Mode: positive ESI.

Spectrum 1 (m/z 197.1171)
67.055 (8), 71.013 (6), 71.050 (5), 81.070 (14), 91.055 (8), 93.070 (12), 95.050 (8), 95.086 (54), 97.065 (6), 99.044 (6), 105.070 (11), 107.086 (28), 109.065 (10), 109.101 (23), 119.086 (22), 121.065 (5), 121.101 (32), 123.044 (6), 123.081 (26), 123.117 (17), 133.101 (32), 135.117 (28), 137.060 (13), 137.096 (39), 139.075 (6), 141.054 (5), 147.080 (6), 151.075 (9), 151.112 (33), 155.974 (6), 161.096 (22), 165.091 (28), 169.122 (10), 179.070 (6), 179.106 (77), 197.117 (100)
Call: Ion C11H17O3+, likely [M+H]+ of C11H16O3; structure open. Estimated probability 0.76. RT = 5.7 min.
Ranked candidates for C11H16O3 [M+H]+: Loliolide, CC1(C)CC(O)CC2(C)OC(=O)C=C12 0.14; other 0.86
Fragment ions: 197.117 C11H17O3+ (precursor); 179.106 C11H15O2+ loss of H2O; 169.122 C10H17O2+ loss of CO; 165.091 C10H13O2+ loss of CH4O; 161.096 C11H13O+ loss of 2 H2O; 151.112 C10H15O+ loss of CH2O2; 151.075 C9H11O2+ loss of C2H6O; 147.080 C10H11O+ loss of CH6O2; 141.054 C7H9O3+ loss of C4H8; 139.075 C8H11O2+ loss of C3H6O; 137.096 C9H13O+ loss of C2H4O2; 137.060 C8H9O2+ loss of C3H8O; 135.117 C10H15+ loss of CH2O3; 133.101 C10H13+ loss of CH2O2 + H2O; 123.117 C9H15+ loss of C2H2O3; 123.081 C8H11O+ loss of C3H6O2; 123.044 C7H7O2+ loss of C4H10O; 121.101 C9H13+ loss of C2H4O3; 121.065 C8H9O+ loss of C3H8O2; 119.086 C9H11+ loss of C2H6O3; 109.101 C8H13+ loss of C3H4O3; 109.065 C7H9O+ loss of C4H8O2; 107.086 C8H11+ loss of C3H6O3; 105.070 C8H9+ loss of C3H8O3; 99.044 C5H7O2+ loss of C6H10O; 97.065 C6H9O+; 95.086 C7H11+; 95.050 C6H7O+; 93.070 C7H9+; 91.055 C7H7+; 81.070 C6H9+; 71.050 C4H7O+; 71.013 C3H3O2+; 67.055 C5H7+

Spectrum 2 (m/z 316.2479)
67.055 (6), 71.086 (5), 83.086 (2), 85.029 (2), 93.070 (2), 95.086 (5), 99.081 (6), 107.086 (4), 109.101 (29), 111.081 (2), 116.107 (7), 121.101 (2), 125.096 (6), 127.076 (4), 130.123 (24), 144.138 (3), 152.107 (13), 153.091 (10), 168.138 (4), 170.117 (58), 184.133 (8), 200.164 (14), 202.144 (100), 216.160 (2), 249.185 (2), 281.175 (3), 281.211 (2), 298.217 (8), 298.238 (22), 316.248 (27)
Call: Tentative composition C17H34NO4+. Estimated probability 0.82. RT = 5.7 min.
Fragment ions: 316.248 C17H34NO4+ (precursor); 298.238 C17H32NO3+ loss of H2O; 202.144 C10H20NO3+; 200.164 C11H22NO2+; 184.133 C10H18NO2+; 170.117 C9H16NO2+; 153.091 C9H13O2+; 152.107 C9H14NO+; 130.123 C7H16NO+; 125.096 C8H13O+; 116.107 C6H14NO+; 109.101 C8H13+; 99.081 C6H11O+; 95.086 C7H11+; 71.086 C5H11+; 67.055 C5H7+

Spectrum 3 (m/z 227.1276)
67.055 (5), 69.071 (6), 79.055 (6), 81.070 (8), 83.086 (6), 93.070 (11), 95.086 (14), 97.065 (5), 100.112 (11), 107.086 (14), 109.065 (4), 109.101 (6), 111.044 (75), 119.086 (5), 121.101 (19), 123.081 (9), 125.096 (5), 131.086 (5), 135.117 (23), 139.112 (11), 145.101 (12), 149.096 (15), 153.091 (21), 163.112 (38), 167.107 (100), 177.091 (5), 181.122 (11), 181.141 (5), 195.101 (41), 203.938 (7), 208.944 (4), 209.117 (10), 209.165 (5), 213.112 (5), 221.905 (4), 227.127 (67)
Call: Ion C12H19O4+, likely [M+H]+ of C12H18O4; structure open. Estimated probability 0.75. RT = 5.8 min.
Fragment ions: 227.127 C12H19O4+ (precursor); 213.112 C11H17O4+ loss of CH2; 209.117 C12H17O3+ loss of H2O; 195.101 C11H15O3+ loss of CH4O; 181.122 C11H17O2+ loss of CH2O2; 177.091 C11H13O2+ loss of CH6O2; 167.107 C10H15O2+ loss of C2H4O2; 163.112 C11H15O+ loss of CH2O2 + H2O; 153.091 C9H13O2+ loss of C3H6O2; 149.096 C10H13O+ loss of C2H6O3; 145.101 C11H13+ loss of CH6O4; 139.112 C9H15O+ loss of C3H4O3; 135.117 C10H15+ loss of C2H4O4; 131.086 C10H11+ loss of C2H8O4; 125.096 C8H13O+; 123.081 C8H11O+; 121.101 C9H13+; 119.086 C9H11+; 111.044 C6H7O2+; 109.101 C8H13+; 109.065 C7H9O+; 107.086 C8H11+; 97.065 C6H9O+; 95.086 C7H11+; 93.070 C7H9+; 83.086 C6H11+; 81.070 C6H9+; 79.055 C6H7+; 69.071 C5H9+; 67.055 C5H7+

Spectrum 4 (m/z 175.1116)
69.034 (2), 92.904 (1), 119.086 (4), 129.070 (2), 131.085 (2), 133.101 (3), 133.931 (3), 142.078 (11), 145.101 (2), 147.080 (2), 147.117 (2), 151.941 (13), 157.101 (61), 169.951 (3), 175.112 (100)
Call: Ion formula C12H15O+; adduct and structure open. Estimated probability 1.00. RT = 5.8 min.
Fragment ions: 175.112 C12H15O+ (precursor); 157.101 C12H13+ loss of H2O; 142.078 C11H10+•; 133.101 C10H13+ loss of C2H2O; 119.086 C9H11+ loss of C3H4O

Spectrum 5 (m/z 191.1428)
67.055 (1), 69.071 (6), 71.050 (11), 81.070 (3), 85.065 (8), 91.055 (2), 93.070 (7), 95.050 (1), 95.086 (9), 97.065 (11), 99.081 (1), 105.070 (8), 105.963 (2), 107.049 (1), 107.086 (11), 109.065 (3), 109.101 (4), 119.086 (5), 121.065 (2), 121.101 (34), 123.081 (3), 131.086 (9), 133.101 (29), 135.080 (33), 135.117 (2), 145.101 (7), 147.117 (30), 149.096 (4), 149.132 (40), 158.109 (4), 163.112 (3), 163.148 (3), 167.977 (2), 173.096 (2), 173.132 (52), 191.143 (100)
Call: Ion formula C13H19O+; adduct and structure open. Estimated probability 1.00. RT = 5.8 min.
Fragment ions: 191.143 C13H19O+ (precursor); 173.132 C13H17+ loss of H2O; 163.148 C12H19+ loss of CO; 163.112 C11H15O+ loss of C2H4; 149.132 C11H17+ loss of C2H2O; 149.096 C10H13O+ loss of C3H6; 147.117 C11H15+ loss of C2H4O; 145.101 C11H13+ loss of C2H6O; 135.080 C9H11O+ loss of C4H8; 133.101 C10H13+ loss of C3H6O; 131.086 C10H11+ loss of C3H8O; 123.081 C8H11O+ loss of C5H8; 121.101 C9H13+ loss of C4H6O; 119.086 C9H11+ loss of C4H8O; 109.101 C8H13+ loss of C5H6O; 109.065 C7H9O+ loss of C6H10; 107.086 C8H11+ loss of C5H8O; 105.070 C8H9+ loss of C5H10O; 97.065 C6H9O+ loss of C7H10; 95.086 C7H11+ loss of C6H8O; 93.070 C7H9+ loss of C6H10O; 85.065 C5H9O+; 81.070 C6H9+; 71.050 C4H7O+; 69.071 C5H9+

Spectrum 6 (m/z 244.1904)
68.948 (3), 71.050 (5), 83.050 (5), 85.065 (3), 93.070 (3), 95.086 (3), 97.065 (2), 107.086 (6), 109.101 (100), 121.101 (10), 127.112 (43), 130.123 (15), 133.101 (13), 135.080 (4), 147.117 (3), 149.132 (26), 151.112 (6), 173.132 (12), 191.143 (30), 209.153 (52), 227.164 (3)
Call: Ion C13H26NO3+, likely [M+NH4]+ of C13H22O3; structure open. Estimated probability 0.98. RT = 5.8 min.
Fragment ions: 209.153 C13H21O2+ loss of H2O + NH3; 191.143 C13H19O+ loss of 2 H2O + NH3; 173.132 C13H17+ loss of H9NO3; 151.112 C10H15O+ loss of C3H11NO2; 149.132 C11H17+ loss of C2H9NO3; 133.101 C10H13+; 127.112 C8H15O+; 121.101 C9H13+; 109.101 C8H13+; 107.086 C8H11+; 83.050 C5H7O+; 71.050 C4H7O+

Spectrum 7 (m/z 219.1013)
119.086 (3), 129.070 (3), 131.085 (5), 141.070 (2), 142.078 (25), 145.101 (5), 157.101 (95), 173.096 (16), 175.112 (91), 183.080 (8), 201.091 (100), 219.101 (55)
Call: Ion formula C13H15O3+; adduct and structure open. Estimated probability 1.00. RT = 5.9 min.
Fragment ions: 219.101 C13H15O3+ (precursor); 201.091 C13H13O2+ loss of H2O; 183.080 C13H11O+ loss of 2 H2O; 175.112 C12H15O+ loss of CO2; 173.096 C12H13O+ loss of CH2O2; 157.101 C12H13+ loss of CH2O3; 145.101 C11H13+ loss of C2H2O3; 142.078 C11H10+•; 131.085 C10H11+ loss of C3H4O3

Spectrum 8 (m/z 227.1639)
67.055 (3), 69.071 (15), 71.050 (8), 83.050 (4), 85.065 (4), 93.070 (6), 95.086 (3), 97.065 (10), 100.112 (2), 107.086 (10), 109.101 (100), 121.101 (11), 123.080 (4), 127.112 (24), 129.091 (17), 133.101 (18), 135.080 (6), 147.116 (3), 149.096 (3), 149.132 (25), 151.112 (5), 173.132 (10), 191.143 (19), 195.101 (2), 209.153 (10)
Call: Ion formula C13H23O3+; adduct and structure open. Estimated probability 1.00. RT = 5.9 min.
Fragment ions: 209.153 C13H21O2+ loss of H2O; 191.143 C13H19O+ loss of 2 H2O; 173.132 C13H17+ loss of 3 H2O; 151.112 C10H15O+ loss of C3H8O2; 149.132 C11H17+ loss of C2H6O3; 133.101 C10H13+ loss of C3H10O3; 129.091 C7H13O2+ loss of C6H10O; 127.112 C8H15O+; 121.101 C9H13+; 109.101 C8H13+; 107.086 C8H11+; 97.065 C6H9O+; 93.070 C7H9+; 85.065 C5H9O+; 71.050 C4H7O+; 69.071 C5H9+

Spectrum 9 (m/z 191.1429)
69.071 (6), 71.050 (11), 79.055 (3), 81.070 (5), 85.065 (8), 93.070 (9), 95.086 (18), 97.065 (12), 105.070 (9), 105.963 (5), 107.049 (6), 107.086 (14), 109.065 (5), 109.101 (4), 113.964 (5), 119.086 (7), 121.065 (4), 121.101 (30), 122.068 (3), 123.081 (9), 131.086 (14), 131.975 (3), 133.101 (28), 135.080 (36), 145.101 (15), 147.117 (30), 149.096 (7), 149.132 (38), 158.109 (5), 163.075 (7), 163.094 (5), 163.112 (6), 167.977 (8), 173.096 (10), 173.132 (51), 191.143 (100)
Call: Ion formula C13H19O+; adduct and structure open. Estimated probability 1.00. RT = 5.9 min.
Fragment ions: 191.143 C13H19O+ (precursor); 173.132 C13H17+ loss of H2O; 163.112 C11H15O+ loss of C2H4; 149.132 C11H17+ loss of C2H2O; 149.096 C10H13O+ loss of C3H6; 147.117 C11H15+ loss of C2H4O; 145.101 C11H13+ loss of C2H6O; 135.080 C9H11O+ loss of C4H8; 133.101 C10H13+ loss of C3H6O; 131.086 C10H11+ loss of C3H8O; 123.081 C8H11O+ loss of C5H8; 121.101 C9H13+ loss of C4H6O; 121.065 C8H9O+ loss of C5H10; 119.086 C9H11+ loss of C4H8O; 109.101 C8H13+ loss of C5H6O; 109.065 C7H9O+ loss of C6H10; 107.086 C8H11+ loss of C5H8O; 107.049 C7H7O+ loss of C6H12; 105.070 C8H9+ loss of C5H10O; 97.065 C6H9O+ loss of C7H10; 95.086 C7H11+ loss of C6H8O; 93.070 C7H9+ loss of C6H10O; 85.065 C5H9O+; 81.070 C6H9+; 79.055 C6H7+; 71.050 C4H7O+; 69.071 C5H9+

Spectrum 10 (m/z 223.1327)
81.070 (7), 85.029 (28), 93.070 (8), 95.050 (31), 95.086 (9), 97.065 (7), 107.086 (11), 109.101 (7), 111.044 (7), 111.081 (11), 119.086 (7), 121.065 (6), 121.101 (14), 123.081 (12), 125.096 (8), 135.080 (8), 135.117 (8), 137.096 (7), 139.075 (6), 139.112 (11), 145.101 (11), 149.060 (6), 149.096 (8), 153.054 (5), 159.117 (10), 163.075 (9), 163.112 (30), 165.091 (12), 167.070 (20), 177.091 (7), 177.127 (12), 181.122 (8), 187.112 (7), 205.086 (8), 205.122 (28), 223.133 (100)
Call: Ion formula C13H19O3+; adduct and structure open. Estimated probability 1.00. RT = 6.0 min.
Fragment ions: 223.133 C13H19O3+ (precursor); 205.122 C13H17O2+ loss of H2O; 187.112 C13H15O+ loss of 2 H2O; 181.122 C11H17O2+ loss of C2H2O; 177.127 C12H17O+ loss of CH2O2; 177.091 C11H13O2+ loss of C2H6O; 167.070 C9H11O3+ loss of C4H8; 165.091 C10H13O2+ loss of C3H6O; 163.112 C11H15O+ loss of C2H4O2; 163.075 C10H11O2+ loss of C3H8O; 159.117 C12H15+ loss of CH2O2 + H2O; 153.054 C8H9O3+ loss of C5H10; 149.096 C10H13O+ loss of C3H6O2; 149.060 C9H9O2+ loss of C4H10O; 145.101 C11H13+ loss of C2H6O3; 139.112 C9H15O+ loss of C4H4O2; 139.075 C8H11O2+ loss of C5H8O; 137.096 C9H13O+ loss of C4H6O2; 135.117 C10H15+ loss of C3H4O3; 135.080 C9H11O+ loss of C4H8O2; 125.096 C8H13O+ loss of C5H6O2; 123.081 C8H11O+; 121.101 C9H13+; 121.065 C8H9O+; 119.086 C9H11+; 111.081 C7H11O+; 111.044 C6H7O2+; 109.101 C8H13+; 107.086 C8H11+; 97.065 C6H9O+; 95.086 C7H11+; 95.050 C6H7O+; 93.070 C7H9+; 85.029 C4H5O2+; 81.070 C6H9+

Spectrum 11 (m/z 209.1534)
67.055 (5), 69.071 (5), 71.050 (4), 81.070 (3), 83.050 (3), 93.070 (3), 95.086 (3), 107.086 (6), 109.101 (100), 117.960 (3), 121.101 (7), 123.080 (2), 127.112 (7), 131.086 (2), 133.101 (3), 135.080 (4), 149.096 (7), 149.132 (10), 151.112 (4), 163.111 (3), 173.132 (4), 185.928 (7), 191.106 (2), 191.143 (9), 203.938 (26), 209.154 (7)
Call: Ion formula C13H21O2+; adduct and structure open. Estimated probability 1.00. RT = 6.0 min.
Fragment ions: 209.154 C13H21O2+ (precursor); 191.143 C13H19O+ loss of H2O; 173.132 C13H17+ loss of 2 H2O; 151.112 C10H15O+ loss of C3H6O; 149.132 C11H17+ loss of C2H4O2; 149.096 C10H13O+ loss of C3H8O; 127.112 C8H15O+ loss of C5H6O; 121.101 C9H13+ loss of C4H8O2; 109.101 C8H13+; 107.086 C8H11+; 69.071 C5H9+; 67.055 C5H7+

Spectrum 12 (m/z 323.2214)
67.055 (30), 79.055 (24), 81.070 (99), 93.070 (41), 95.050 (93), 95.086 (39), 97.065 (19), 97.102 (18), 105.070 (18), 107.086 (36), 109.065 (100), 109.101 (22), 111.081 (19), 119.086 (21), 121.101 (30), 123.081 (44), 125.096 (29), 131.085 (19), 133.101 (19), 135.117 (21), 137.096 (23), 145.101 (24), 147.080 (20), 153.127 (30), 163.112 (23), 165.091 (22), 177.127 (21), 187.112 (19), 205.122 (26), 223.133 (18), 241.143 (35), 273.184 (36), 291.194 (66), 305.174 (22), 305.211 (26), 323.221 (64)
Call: Ion formula C19H31O4+; adduct and structure open. Estimated probability 1.00. RT = 6.0 min.
Fragment ions: 323.221 C19H31O4+ (precursor); 305.211 C19H29O3+ loss of H2O; 273.184 C18H25O2+ loss of CH6O2; 241.143 C13H21O4+ loss of C6H10; 223.133 C13H19O3+; 205.122 C13H17O2+; 177.127 C12H17O+; 165.091 C10H13O2+; 163.112 C11H15O+; 153.127 C10H17O+; 147.080 C10H11O+; 145.101 C11H13+; 137.096 C9H13O+; 135.117 C10H15+; 133.101 C10H13+; 131.085 C10H11+; 125.096 C8H13O+; 123.081 C8H11O+; 121.101 C9H13+; 119.086 C9H11+; 111.081 C7H11O+; 109.101 C8H13+; 109.065 C7H9O+; 107.086 C8H11+; 105.070 C8H9+; 97.102 C7H13+; 97.065 C6H9O+; 95.086 C7H11+; 95.050 C6H7O+; 93.070 C7H9+; 81.070 C6H9+; 79.055 C6H7+; 67.055 C5H7+

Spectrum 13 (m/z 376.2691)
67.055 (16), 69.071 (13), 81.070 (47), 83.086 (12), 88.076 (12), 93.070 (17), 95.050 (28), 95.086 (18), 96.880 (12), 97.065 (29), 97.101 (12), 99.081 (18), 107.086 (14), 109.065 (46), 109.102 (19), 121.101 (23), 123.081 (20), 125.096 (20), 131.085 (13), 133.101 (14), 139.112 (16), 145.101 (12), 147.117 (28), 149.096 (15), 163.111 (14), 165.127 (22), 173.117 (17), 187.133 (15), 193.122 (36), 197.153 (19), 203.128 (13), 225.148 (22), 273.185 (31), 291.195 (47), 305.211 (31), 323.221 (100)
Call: Ion C19H38NO6+, likely [M+NH4]+ of C19H34O6; structure open. Estimated probability 0.97. RT = 6.0 min.
Fragment ions: 323.221 C19H31O4+ loss of 2 H2O + NH3; 305.211 C19H29O3+ loss of H9NO3; 273.185 C18H25O2+; 203.128 C10H19O4+; 197.153 C12H21O2+; 193.122 C12H17O2+; 187.133 C10H19O3+; 173.117 C9H17O3+; 165.127 C11H17O+; 163.111 C11H15O+; 149.096 C10H13O+; 147.117 C11H15+; 145.101 C11H13+; 139.112 C9H15O+; 133.101 C10H13+; 131.085 C10H11+; 125.096 C8H13O+; 123.081 C8H11O+; 121.101 C9H13+; 109.102 C8H13+; 109.065 C7H9O+; 107.086 C8H11+; 99.081 C6H11O+; 97.101 C7H13+; 97.065 C6H9O+; 95.086 C7H11+; 95.050 C6H7O+; 93.070 C7H9+; 83.086 C6H11+; 81.070 C6H9+; 69.071 C5H9+; 67.055 C5H7+

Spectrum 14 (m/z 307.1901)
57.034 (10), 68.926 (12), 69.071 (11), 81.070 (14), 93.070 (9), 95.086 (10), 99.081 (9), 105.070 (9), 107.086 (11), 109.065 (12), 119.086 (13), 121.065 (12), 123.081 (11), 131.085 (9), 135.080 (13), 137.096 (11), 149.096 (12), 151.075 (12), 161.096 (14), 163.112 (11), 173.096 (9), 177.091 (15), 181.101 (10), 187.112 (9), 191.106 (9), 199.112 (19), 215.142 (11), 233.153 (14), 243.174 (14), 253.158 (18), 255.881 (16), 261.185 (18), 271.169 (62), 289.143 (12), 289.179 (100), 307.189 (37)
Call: Ion formula C18H27O4+; adduct and structure open. Estimated probability 1.00. RT = 6.0 min.
Fragment ions: 307.189 C18H27O4+ (precursor); 289.179 C18H25O3+ loss of H2O; 271.169 C18H23O2+ loss of 2 H2O; 261.185 C17H25O2+ loss of CH2O2; 253.158 C18H21O+ loss of 3 H2O; 243.174 C17H23O+ loss of CH2O2 + H2O; 233.153 C15H21O2+ loss of C3H6O2; 191.106 C12H15O2+; 187.112 C13H15O+; 177.091 C11H13O2+; 173.096 C12H13O+; 163.112 C11H15O+; 161.096 C11H13O+; 151.075 C9H11O2+; 149.096 C10H13O+; 137.096 C9H13O+; 135.080 C9H11O+; 131.085 C10H11+; 123.081 C8H11O+; 121.065 C8H9O+; 119.086 C9H11+; 109.065 C7H9O+; 107.086 C8H11+; 105.070 C8H9+; 99.081 C6H11O+; 95.086 C7H11+; 93.070 C7H9+; 81.070 C6H9+; 69.071 C5H9+; 57.034 C3H5O+

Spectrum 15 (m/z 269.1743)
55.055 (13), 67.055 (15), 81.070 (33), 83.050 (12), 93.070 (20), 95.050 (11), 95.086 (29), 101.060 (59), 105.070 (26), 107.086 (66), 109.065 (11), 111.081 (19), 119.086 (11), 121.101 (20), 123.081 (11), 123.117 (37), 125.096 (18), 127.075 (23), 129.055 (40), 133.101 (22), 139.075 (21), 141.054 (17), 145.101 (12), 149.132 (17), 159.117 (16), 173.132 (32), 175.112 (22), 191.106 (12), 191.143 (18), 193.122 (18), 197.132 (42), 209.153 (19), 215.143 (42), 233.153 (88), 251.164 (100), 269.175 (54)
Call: Ion formula C15H25O4+; adduct and structure open. Estimated probability 1.00. RT = 6.1 min.
Fragment ions: 269.175 C15H25O4+ (precursor); 251.164 C15H23O3+ loss of H2O; 233.153 C15H21O2+ loss of 2 H2O; 215.143 C15H19O+ loss of 3 H2O; 209.153 C13H21O2+ loss of C2H4O2; 197.132 C15H17+ loss of H8O4; 193.122 C12H17O2+ loss of C3H8O2; 191.143 C13H19O+ loss of C2H6O3; 191.106 C12H15O2+ loss of C3H10O2; 175.112 C12H15O+ loss of C3H10O3; 173.132 C13H17+ loss of C2H8O4; 159.117 C12H15+; 149.132 C11H17+; 145.101 C11H13+; 141.054 C7H9O3+; 139.075 C8H11O2+; 133.101 C10H13+; 129.055 C6H9O3+; 127.075 C7H11O2+; 125.096 C8H13O+; 123.117 C9H15+; 123.081 C8H11O+; 121.101 C9H13+; 119.086 C9H11+; 111.081 C7H11O+; 109.065 C7H9O+; 107.086 C8H11+; 105.070 C8H9+; 101.060 C5H9O2+; 95.086 C7H11+; 95.050 C6H7O+; 93.070 C7H9+; 83.050 C5H7O+; 81.070 C6H9+; 67.055 C5H7+; 55.055 C4H7+

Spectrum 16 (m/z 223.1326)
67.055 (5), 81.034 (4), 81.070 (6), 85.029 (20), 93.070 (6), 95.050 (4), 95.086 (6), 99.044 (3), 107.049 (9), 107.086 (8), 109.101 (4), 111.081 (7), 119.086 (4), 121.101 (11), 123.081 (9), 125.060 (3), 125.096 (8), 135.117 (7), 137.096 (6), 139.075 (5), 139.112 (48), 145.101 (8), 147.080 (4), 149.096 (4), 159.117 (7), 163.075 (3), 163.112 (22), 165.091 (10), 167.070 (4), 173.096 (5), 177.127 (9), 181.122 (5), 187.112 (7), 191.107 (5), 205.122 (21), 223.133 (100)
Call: Ion formula C13H19O3+; adduct and structure open. Estimated probability 1.00. RT = 6.2 min.
Fragment ions: 223.133 C13H19O3+ (precursor); 205.122 C13H17O2+ loss of H2O; 191.107 C12H15O2+ loss of CH4O; 187.112 C13H15O+ loss of 2 H2O; 181.122 C11H17O2+ loss of C2H2O; 177.127 C12H17O+ loss of CH2O2; 173.096 C12H13O+ loss of CH6O2; 167.070 C9H11O3+ loss of C4H8; 165.091 C10H13O2+ loss of C3H6O; 163.112 C11H15O+ loss of C2H4O2; 163.075 C10H11O2+ loss of C3H8O; 159.117 C12H15+ loss of CH2O2 + H2O; 149.096 C10H13O+ loss of C3H6O2; 147.080 C10H11O+ loss of C3H8O2; 145.101 C11H13+ loss of C2H6O3; 139.112 C9H15O+ loss of C4H4O2; 139.075 C8H11O2+ loss of C5H8O; 137.096 C9H13O+ loss of C4H6O2; 135.117 C10H15+ loss of C3H4O3; 125.096 C8H13O+ loss of C5H6O2; 125.060 C7H9O2+ loss of C6H10O; 123.081 C8H11O+; 121.101 C9H13+; 119.086 C9H11+; 111.081 C7H11O+; 109.101 C8H13+; 107.086 C8H11+; 107.049 C7H7O+; 99.044 C5H7O2+; 95.086 C7H11+; 95.050 C6H7O+; 93.070 C7H9+; 85.029 C4H5O2+; 81.070 C6H9+; 81.034 C5H5O+; 67.055 C5H7+

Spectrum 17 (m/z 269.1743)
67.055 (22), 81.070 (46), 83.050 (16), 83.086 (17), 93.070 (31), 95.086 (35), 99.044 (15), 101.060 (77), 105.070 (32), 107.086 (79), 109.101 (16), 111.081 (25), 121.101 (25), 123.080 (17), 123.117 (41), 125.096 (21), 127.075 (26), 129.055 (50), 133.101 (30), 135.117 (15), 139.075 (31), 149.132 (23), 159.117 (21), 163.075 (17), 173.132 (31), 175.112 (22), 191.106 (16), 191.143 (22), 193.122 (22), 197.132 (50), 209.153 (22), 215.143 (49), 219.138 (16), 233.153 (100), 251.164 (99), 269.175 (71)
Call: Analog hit: FA 18:2;O3 | [M+H-H2O]+ | delta -42.0470 | -C3H6. Ion formula C15H25O4+. The formula is firmer than the structure. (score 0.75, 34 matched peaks). RT = 6.2 min.
Fragment ions: 269.175 C15H25O4+ (precursor); 251.164 C15H23O3+ loss of H2O; 233.153 C15H21O2+ loss of 2 H2O; 215.143 C15H19O+ loss of 3 H2O; 197.132 C15H17+ loss of H8O4; 193.122 C12H17O2+ loss of C3H8O2; 173.132 C13H17+ loss of C2H8O4; 159.117 C12H15+; 149.132 C11H17+; 135.117 C10H15+; 133.101 C10H13+; 125.096 C8H13O+; 123.117 C9H15+; 123.080 C8H11O+; 121.101 C9H13+; 111.081 C7H11O+; 109.101 C8H13+; 107.086 C8H11+; 105.070 C8H9+; 95.086 C7H11+; 93.070 C7H9+; 83.086 C6H11+; 83.050 C5H7O+; 81.070 C6H9+; 67.055 C5H7+

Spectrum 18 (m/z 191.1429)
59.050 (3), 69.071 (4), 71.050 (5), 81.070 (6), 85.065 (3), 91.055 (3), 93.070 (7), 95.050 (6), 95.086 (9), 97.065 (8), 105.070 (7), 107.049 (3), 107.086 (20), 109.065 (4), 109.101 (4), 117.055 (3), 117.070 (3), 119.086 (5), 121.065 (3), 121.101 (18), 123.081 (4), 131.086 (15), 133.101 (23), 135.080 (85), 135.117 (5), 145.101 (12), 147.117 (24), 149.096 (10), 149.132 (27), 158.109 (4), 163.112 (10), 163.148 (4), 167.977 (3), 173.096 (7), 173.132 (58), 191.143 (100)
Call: Ion formula C13H19O+; adduct and structure open. Estimated probability 1.00. Possibly an in-source product of scan 17. RT = 6.2 min.
Fragment ions: 191.143 C13H19O+ (precursor); 173.132 C13H17+ loss of H2O; 163.148 C12H19+ loss of CO; 163.112 C11H15O+ loss of C2H4; 149.132 C11H17+ loss of C2H2O; 149.096 C10H13O+ loss of C3H6; 147.117 C11H15+ loss of C2H4O; 145.101 C11H13+ loss of C2H6O; 135.117 C10H15+ loss of C3H4O; 135.080 C9H11O+ loss of C4H8; 133.101 C10H13+ loss of C3H6O; 131.086 C10H11+ loss of C3H8O; 123.081 C8H11O+ loss of C5H8; 121.101 C9H13+ loss of C4H6O; 119.086 C9H11+ loss of C4H8O; 109.101 C8H13+ loss of C5H6O; 109.065 C7H9O+ loss of C6H10; 107.086 C8H11+ loss of C5H8O; 105.070 C8H9+ loss of C5H10O; 97.065 C6H9O+ loss of C7H10; 95.086 C7H11+ loss of C6H8O; 95.050 C6H7O+ loss of C7H12; 93.070 C7H9+ loss of C6H10O; 85.065 C5H9O+; 81.070 C6H9+; 71.050 C4H7O+; 69.071 C5H9+

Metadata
Source given for the study: environmental samples
MS platform: QExactive+
Study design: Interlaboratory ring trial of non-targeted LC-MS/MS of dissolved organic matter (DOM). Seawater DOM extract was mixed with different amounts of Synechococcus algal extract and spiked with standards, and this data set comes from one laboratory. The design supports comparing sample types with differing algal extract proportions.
Sample: material: seawater DOM extract (SPE PPL) mixed with algal extract; treatment: algal extract only
Project: DOM LCMS Interlab Ring Trial - Lab 9
